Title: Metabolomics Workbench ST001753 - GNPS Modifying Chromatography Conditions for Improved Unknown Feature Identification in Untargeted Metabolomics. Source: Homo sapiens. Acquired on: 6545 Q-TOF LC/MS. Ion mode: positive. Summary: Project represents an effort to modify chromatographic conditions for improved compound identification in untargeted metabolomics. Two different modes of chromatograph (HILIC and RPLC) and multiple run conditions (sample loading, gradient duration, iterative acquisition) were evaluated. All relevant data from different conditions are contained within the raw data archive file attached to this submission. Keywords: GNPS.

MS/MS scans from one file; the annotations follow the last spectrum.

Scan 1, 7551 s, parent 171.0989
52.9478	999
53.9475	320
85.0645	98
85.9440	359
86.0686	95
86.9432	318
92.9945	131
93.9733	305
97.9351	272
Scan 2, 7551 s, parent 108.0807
41.0392	146	C3H5+
42.0338	19	C2H4N+
63.0213	16
65.0392	95	C5H5+
67.0543	124	C5H7+
79.0545	44	C6H7+
80.0491	167	C5H6N+
81.0573	46
92.0487	63	C6H6N+
93.0569	78	C6H7N+•
108.0806	999	C7H10N+ precursor
Scan 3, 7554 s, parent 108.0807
41.0389	158	C3H5+
53.0142	31
53.0393	15
65.0388	137	C5H5+
67.0535	77	C5H7+
80.0495	38	C5H6N+
81.0578	35
81.0693	24
92.0496	90	C6H6N+
93.0540	13
106.0667	11
108.0804	999	C7H10N+ precursor
Scan 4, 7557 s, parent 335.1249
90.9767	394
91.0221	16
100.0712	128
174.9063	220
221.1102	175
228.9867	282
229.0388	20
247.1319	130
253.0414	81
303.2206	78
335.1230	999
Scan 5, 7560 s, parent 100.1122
41.0390	177	C3H5+
44.0496	999	C2H6N+
55.0537	239	C4H7+
58.0290	260
67.9337	45
69.0326	54
71.9293	63
72.0800	241	C4H10N+
72.9361	36
82.0672	34
83.0850	70	C6H11+
100.1110	155	C6H14N+ precursor

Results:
1 (171.0989): Unassigned.
2 (108.0807): Level 3: C7H9N | [M+H]+ | 2,6-Dimethylpyridine or isomer | Cc1cccc(C)n1
3 (108.0807): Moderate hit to 2,6-Dimethylpyridine, Cc1cccc(C)n1; C7H9N as [M+H]+. The formula is firmer than the structure. Compound class: Pyridines and derivatives.
4 (335.1249): Unassigned.
5 (100.1122): Ion C6H14N+, likely [M+H]+ of C6H13N; structure open.
Chance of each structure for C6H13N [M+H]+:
CC1CCCCN1: 0.13
Cyclohexylamine, NC1CCCCC1: 0.06
2,5-dimethylpyrrolidine, CC1CCC(C)N1: 0.03
other: 0.78
